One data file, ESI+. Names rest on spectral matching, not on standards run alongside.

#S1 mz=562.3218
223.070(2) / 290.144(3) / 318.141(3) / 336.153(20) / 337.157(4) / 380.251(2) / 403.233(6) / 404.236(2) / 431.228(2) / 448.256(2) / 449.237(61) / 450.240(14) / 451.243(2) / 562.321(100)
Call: Ion C26H45N5NaO7+, likely [M+Na]+ of C26H45N5O7; structure open. RT = 280 s.
Peak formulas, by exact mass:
- 290.144 C8H21N5NaO5+
- 336.153 C14H23N3NaO5+
- 403.233 C21H31N4O4+
- 562.321 C26H45N5NaO7+ (precursor)

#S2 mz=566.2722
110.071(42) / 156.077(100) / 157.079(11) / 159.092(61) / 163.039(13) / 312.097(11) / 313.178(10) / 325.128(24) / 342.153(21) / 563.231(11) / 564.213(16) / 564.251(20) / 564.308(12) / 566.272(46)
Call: Ion C28H36N7O6+, likely [M+H]+ of C28H35N7O6; structure open. Class: Polypeptides. RT = 233 s.
Peak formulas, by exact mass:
- 110.071 C5H8N3+
- 156.077 C6H10N3O2+
- 159.092 C10H11N2+
- 163.039 C9H7O3+
- 312.097 C16H14N3O4+
- 566.272 C28H36N7O6+ (precursor)
Ranked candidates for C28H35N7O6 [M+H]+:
- CCC(C)C(NC(=O)C1CCC(=O)N1)C(=O)NC(Cc1c[nH]c2ccccc12)C(=O)NC(Cc1cnc[nH]1)C(=O)O (in silico) 0.16
- CC(C)CC(NC(=O)C1CCC(=O)N1)C(=O)NC(Cc1c[nH]c2ccccc12)C(=O)NC(Cc1cnc[nH]1)C(=O)O (in silico) 0.06
- other 0.78

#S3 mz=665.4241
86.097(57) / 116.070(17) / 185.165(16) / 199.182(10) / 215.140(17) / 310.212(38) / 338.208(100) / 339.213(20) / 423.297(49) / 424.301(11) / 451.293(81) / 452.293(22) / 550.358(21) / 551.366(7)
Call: Ion C33H57N6O8+, likely [M+H]+ of C33H56N6O8; structure open. RT = 293 s.
Peak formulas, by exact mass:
- 86.097 C5H12N+
- 116.070 C5H10NO2+
- 185.165 C10H21N2O+
- 215.140 C10H19N2O3+
- 310.212 C16H28N3O3+
- 423.297 C22H39N4O4+
- 451.293 C25H41NO6+•
- 550.358 C28H48N5O6+

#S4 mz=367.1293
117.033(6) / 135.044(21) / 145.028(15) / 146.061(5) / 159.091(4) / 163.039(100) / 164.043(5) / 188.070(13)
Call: [M+H]+ of N-Caffeoyltryptophan (C20H18N2O5); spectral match. c12ccccc1c(CC(NC(=O)C=Cc1ccc(O)c(O)c1)C(=O)O)c[nH]2. RT = 267 s.
Peak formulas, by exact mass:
- 117.033 C8H5O+
- 135.044 C8H7O2+ from *C=Cc1ccc(O)c(O)c1
- 145.028 C9H5O2+
- 159.091 C10H11N2+ tryptophan immonium
- 163.039 C9H7O3+ caffeoyl acylium
- 188.070 C11H10NO2+ from *C(Cc1c[nH]c2ccccc12)C(=O)O

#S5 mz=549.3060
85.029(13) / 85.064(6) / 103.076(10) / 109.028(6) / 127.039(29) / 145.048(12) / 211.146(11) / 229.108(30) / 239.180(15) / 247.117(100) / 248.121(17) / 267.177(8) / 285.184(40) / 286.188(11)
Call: Ion formula C30H45O9+; adduct and structure open. Class: Prenol lipids. RT = 300 s.
Peak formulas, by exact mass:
- 85.029 C4H5O2+
- 85.064 C5H9O+
- 103.076 C5H11O2+
- 109.028 C6H5O2+
- 127.039 C6H7O3+
- 145.048 C6H9O4+
- 239.180 C18H23+
- 247.117 C11H19O6+
- 285.184 C19H25O2+
Ranked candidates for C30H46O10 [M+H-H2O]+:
- C=C1C2CCC3C4(C)CC(OC5OC(CO)C(O)C(O)C5OC(=O)CC(C)C)CC(C(=O)O)C4CCC3(C2)C1O 0.08
- C=C1C2CCC3C4(C)CC(OC5OC(COC(=O)CC(C)C)C(O)C(O)C5O)CC(C(=O)O)C4CCC3(C2)C1O 0.06
- other 0.86

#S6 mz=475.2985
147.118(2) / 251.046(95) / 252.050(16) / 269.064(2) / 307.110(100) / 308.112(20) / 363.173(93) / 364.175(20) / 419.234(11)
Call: Ion C28H44O4P+, likely [M+H]+ of C28H43O4P; structure open. Class: Organic phosphoric acids and derivatives. RT = 490 s.
Peak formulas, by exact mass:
- 251.046 C12H12O4P+
- 307.110 C16H20O4P+
- 363.173 C20H28O4P+
- 419.234 C24H36O4P+ loss of C4H8
Ranked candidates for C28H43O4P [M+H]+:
- bis(2,4-ditert-butylphenyl) hydrogen phosphate, CC(C)(C)c1ccc(OP(=O)(O)Oc2ccc(C(C)(C)C)cc2C(C)(C)C)c(C(C)(C)C)c1 0.30
- bis(2,6-ditert-butylphenyl) hydrogen phosphate, CC(C)(C)c1cccc(C(C)(C)C)c1OP(=O)(O)Oc1c(C(C)(C)C)cccc1C(C)(C)C 0.07
- CC(C)(C)CC(C)(C)c1ccc(OP(=O)(O)Oc2ccc(C(C)(C)CC(C)(C)C)cc2)cc1 0.04
- bis(3,5-ditert-butylphenyl) hydrogen phosphate, CC(C)(C)c1cc(OP(=O)(O)Oc2cc(C(C)(C)C)cc(C(C)(C)C)c2)cc(C(C)(C)C)c1 0.03
- other 0.56

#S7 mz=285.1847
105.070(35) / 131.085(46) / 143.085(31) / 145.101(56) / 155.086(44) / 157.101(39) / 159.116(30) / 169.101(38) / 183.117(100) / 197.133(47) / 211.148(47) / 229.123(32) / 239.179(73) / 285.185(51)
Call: Ion formula C19H25O2+; adduct and structure open. RT = 224 s.
Peak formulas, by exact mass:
- 105.070 C8H9+
- 131.085 C10H11+
- 143.085 C11H11+
- 145.101 C11H13+
- 155.086 C12H11+
- 157.101 C12H13+
- 159.116 C12H15+
- 169.101 C13H13+
- 183.117 C14H15+
- 197.133 C15H17+ loss of C4H8O2
- 211.148 C16H19+ loss of C3H6O2
- 229.123 C15H17O2+ loss of C4H8
- 239.179 C18H23+ loss of CH2O2
- 285.185 C19H25O2+ (precursor)

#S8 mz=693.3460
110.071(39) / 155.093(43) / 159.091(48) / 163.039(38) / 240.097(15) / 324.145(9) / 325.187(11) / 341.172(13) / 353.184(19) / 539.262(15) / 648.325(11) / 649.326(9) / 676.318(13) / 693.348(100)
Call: Ion C33H45N10O7+, likely [M+H]+ of C33H44N10O7; structure open. RT = 220 s.
Peak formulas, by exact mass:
- 110.071 C5H8N3+
- 155.093 C6H11N4O+
- 159.091 C10H11N2+
- 163.039 C9H7O3+
- 341.172 C17H21N6O2+
- 539.262 C27H35N6O6+
- 648.325 C32H42N9O6+ loss of CH3NO
- 676.318 C33H42N9O7+ loss of NH3
- 693.348 C33H45N10O7+ (precursor)

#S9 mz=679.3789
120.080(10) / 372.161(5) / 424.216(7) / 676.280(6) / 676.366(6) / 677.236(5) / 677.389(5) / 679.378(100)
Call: Not annotated. RT = 307 s

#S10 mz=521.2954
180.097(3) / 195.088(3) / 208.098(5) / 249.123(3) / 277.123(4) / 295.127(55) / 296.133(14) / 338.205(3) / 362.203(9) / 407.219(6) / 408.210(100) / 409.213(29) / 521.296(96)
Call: Ion C24H42N4NaO7+, likely [M+Na]+ of C24H42N4O7; structure open. Class: Carboxylic acids and derivatives. RT = 332 s.
Peak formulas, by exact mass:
- 295.127 C12H20N2NaO5+
- 362.203 C17H29N3NaO4+
- 408.210 C18H31N3NaO6+
- 521.296 C24H42N4NaO7+ (precursor)

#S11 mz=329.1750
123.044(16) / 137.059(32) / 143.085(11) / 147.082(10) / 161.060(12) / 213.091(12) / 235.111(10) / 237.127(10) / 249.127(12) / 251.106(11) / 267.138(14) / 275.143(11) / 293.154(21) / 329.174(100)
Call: Ion formula C20H25O4+; adduct and structure open. RT = 287 s.
Peak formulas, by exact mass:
- 123.044 C7H7O2+
- 137.059 C8H9O2+
- 143.085 C11H11+
- 161.060 C10H9O2+
- 213.091 C14H13O2+
- 235.111 C17H15O+ loss of C3H10O3
- 237.127 C17H17O+ loss of C3H8O3
- 249.127 C18H17O+ loss of C2H8O3
- 251.106 C17H15O2+ loss of C3H10O2
- 267.138 C18H19O2+ loss of C2H6O2
- 275.143 C20H19O+ loss of 3 H2O
- 293.154 C20H21O2+ loss of 2 H2O
- 329.174 C20H25O4+ (precursor)

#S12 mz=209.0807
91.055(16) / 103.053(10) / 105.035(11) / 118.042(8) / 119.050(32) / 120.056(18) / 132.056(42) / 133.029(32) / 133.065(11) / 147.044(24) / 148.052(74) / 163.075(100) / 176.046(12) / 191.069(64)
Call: Neutral formula C11H12O4 ([M+H]+); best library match 3,4-Dimethoxycinnamic acid, SMILES COc1ccc(C=CC(=O)O)cc1OC. Compound class: Phenylpropanoids and polyketides > Cinnamic acids and derivatives. RT = 256 s.
Peak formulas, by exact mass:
- 91.055 C7H7+ benzyl/tropylium
- 103.053 C8H7+
- 119.050 C8H7O+ loss of C3H6O3
- 132.056 C9H8O+•
- 133.029 C8H5O2+ loss of C3H8O2
- 133.065 C9H9O+ loss of C2H4O3
- 147.044 C9H7O2+ coumaroyl acylium
- 148.052 C9H8O2+•
- 163.075 C10H11O2+ loss of CH2O2
- 176.046 C10H8O3+•
- 191.069 C11H11O3+ loss of H2O

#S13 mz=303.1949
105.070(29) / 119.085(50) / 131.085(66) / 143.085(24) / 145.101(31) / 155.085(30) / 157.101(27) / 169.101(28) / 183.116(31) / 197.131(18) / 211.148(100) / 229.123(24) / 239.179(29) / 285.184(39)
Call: Ion formula C19H27O3+; adduct and structure open. RT = 224 s.
Peak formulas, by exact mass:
- 105.070 C8H9+
- 119.085 C9H11+
- 131.085 C10H11+
- 143.085 C11H11+
- 145.101 C11H13+
- 155.085 C12H11+
- 157.101 C12H13+
- 169.101 C13H13+
- 183.116 C14H15+
- 197.131 C15H17+
- 211.148 C16H19+ loss of C3H8O3
- 229.123 C15H17O2+ loss of C4H10O
- 239.179 C18H23+ loss of CH2O2 + H2O
- 285.184 C19H25O2+ loss of H2O

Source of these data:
Source: Coffea arabica
Mass spectrometer: maXis
Preparation in this study: Solid coffee extracted in ethanol-water 19:1, brewed coffee in ethanol-water 9:1 (FoodOmics protocol); sulfadimethoxine internal standard; C18 reverse-phase UHPLC, Bruker maXis Impact HD, ESI positive, MS/MS.
Run details: extract: ethanol-water (9:1); latitude and longitude as deposited: 32.87 N, 117.23 W; material: brewed liquid coffee; coffee form: ground; method: C18 reverse phase UHPLC, maXis Impact HD, ESI positive
Dataset: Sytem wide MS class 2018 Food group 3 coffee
